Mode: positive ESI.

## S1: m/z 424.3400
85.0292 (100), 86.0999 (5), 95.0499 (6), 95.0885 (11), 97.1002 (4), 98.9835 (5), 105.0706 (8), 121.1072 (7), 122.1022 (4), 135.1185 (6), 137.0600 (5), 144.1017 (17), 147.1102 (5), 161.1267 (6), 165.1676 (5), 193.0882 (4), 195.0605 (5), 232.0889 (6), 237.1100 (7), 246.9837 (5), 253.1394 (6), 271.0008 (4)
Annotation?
Composition C25H46NO4+; not identified further. Estimated probability 0.99. Elutes at 7.0 min.
Peaks: 144.1017 = C7H14NO2+; 137.0600 = C8H9O2+; 105.0706 = C8H9+; 95.0499 = C6H7O+; 85.0292 = C4H5O2+

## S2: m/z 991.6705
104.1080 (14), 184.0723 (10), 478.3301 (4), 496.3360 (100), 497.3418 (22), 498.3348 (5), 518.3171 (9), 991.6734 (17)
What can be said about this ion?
Composition C48H101N2O14P2+; not identified further. Estimated probability 0.98. Elutes at 6.6 min.
Peaks: 991.6734 = C48H101N2O14P2+ precursor; 104.1080 = C5H14NO+

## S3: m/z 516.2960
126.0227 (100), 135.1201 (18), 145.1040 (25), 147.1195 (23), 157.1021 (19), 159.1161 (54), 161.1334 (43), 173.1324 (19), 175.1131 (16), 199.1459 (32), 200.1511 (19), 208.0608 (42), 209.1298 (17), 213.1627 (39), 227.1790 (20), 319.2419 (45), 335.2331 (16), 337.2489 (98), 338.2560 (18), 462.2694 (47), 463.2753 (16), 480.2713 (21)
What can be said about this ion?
Composition C26H46NO7S+; not identified further. Likely class: Steroids and steroid derivatives. Estimated probability 1.00. Elutes at 4.2 min.
Peaks: 462.2694 = C26H40NO4S+ loss of 3 H2O; 338.2560 = C16H36NO6+; 319.2419 = C24H31+; 227.1790 = C17H23+; 208.0608 = C10H10NO4+; 175.1131 = C12H15O+; 173.1324 = C13H17+; 161.1334 = C12H17+; 157.1021 = C12H13+; 147.1195 = C8H19S+; 145.1040 = C8H17S+; 126.0227 = C2H8NO3S+

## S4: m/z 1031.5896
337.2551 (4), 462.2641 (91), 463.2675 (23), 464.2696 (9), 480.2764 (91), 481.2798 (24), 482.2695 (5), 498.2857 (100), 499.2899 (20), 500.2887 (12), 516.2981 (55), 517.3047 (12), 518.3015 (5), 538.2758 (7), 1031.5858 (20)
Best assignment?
Composition C52H91N2O14S2+; not identified further. Estimated probability 0.94. Elutes at 4.9 min.
Peaks: 1031.5858 = C52H91N2O14S2+ precursor; 482.2695 = C32H36NO3+; 462.2641 = C29H36NO4+

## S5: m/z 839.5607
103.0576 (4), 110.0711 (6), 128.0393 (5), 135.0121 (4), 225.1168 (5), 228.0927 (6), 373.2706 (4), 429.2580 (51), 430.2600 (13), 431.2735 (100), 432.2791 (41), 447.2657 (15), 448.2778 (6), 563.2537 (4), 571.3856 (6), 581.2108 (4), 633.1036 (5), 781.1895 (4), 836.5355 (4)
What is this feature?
Composition C48H80NaO10+; not identified further. Estimated probability 1.00. Elutes at 5.1 min.
Peaks: 373.2706 = C22H38NaO3+

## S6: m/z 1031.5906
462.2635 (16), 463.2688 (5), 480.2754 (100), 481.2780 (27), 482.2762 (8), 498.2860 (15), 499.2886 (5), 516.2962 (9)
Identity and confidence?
Composition C52H91N2O14S2+; not identified further. Estimated probability 1.00. Elutes at 4.3 min.
Peaks: 462.2635 = C29H36NO4+

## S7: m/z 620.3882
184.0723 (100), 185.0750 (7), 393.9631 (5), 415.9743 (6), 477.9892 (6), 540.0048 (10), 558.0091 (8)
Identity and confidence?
Composition C31H59NO9P+; not identified further. Estimated probability 0.98. Elutes at 7.1 min.

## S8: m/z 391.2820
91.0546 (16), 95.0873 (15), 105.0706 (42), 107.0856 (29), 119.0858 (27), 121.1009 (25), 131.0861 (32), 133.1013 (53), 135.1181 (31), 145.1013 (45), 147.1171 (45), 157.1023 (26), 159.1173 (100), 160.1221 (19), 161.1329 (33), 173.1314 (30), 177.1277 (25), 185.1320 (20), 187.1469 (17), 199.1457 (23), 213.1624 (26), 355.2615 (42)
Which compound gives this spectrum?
C24H39O4+; most likely C24H38O4 as [M+H]+. No structure assigned. Estimated probability 0.78. Elutes at 5.2 min.
Ranked candidates: CC(CCC(=O)O)C1CCC2C3CC(=O)C4CC(O)CCC4(C)C3CCC12C as [M+H]+: 0.16; 3beta,7beta-Dihydroxychol-5-en-24-oic Acid, CC(CCC(=O)O)C1CCC2C3C(O)C=C4CC(O)CCC4(C)C3CCC12C as [M+H]+: 0.06; Muricholic acid, CC(CCC(=O)O)C1CCC2C3C(O)C(O)C4CC(O)CCC4(C)C3CCC12C as [M+H-H2O]+: 0.04; 12alpha-hydroxy-3-oxo-5beta-cholan-24-oate, CC(CCC(=O)O)C1CCC2C3CCC4CC(=O)CCC4(C)C3CC(O)C12C as [M+H]+: 0.04; not listed: 0.70
Peaks: 185.1320 = C14H17+; 177.1277 = C12H17O+; 161.1329 = C12H17+; 159.1173 = C12H15+; 157.1023 = C12H13+; 147.1171 = C11H15+; 145.1013 = C11H13+; 133.1013 = C10H13+; 131.0861 = C10H11+; 121.1009 = C9H13+; 119.0858 = C9H11+; 107.0856 = C8H11+; 105.0706 = C8H9+; 91.0546 = C7H7+

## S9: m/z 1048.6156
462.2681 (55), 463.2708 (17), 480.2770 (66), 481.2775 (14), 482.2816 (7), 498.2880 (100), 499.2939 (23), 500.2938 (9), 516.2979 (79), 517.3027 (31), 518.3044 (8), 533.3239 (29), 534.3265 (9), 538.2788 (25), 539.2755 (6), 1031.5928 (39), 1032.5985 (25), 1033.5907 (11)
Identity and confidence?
Composition C52H94N3O14S2+; not identified further. This ion alone may not settle the call. Estimated probability 0.97. Elutes at 4.7 min.
Peaks: 1033.5907 = C51H91N3O14S2+•; 1032.5985 = C52H92N2O14S2+•; 1031.5928 = C52H91N2O14S2+ loss of NH3

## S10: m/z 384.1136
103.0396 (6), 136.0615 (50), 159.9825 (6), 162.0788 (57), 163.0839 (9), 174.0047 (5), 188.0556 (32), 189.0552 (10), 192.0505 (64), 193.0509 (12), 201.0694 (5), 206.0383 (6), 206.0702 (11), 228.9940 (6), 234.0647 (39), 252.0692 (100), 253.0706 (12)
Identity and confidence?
[M+H]+ of S-N6-succinyladenosine (C14H17N5O8); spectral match. O=C(O)CC(Nc1ncnc2c1ncn2C1OC(CO)C(O)C1O)C(=O)O. Elutes at 2.4 min.
Peaks: 234.0647 = C11H10N2O4+•; 192.0505 = C6H10NO6+; 188.0556 = C7H10NO5+; 162.0788 = C9H10N2O+•

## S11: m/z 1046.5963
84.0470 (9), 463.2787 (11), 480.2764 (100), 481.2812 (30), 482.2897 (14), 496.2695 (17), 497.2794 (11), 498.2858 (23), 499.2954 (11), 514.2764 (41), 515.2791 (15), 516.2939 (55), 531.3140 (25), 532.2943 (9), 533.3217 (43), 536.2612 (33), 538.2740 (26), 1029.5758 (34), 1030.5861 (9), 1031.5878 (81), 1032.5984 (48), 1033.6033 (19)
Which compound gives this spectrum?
No confident match or formula. Elutes at 4.4 min.

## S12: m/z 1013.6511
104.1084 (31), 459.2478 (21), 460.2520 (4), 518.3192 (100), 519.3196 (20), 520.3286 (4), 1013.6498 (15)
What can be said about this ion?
Composition C48H100N2NaO14P2+; not identified further. This ion alone may not settle the call. Estimated probability 0.93. Elutes at 6.6 min.

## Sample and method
Sample origin: Mus musculus
MS platform: maXis 4G
Extract: methanol-water (7:3)
Treatment: glycocholic acid gavage
Material: gallbladder
Project: Bile acids gavage experiment
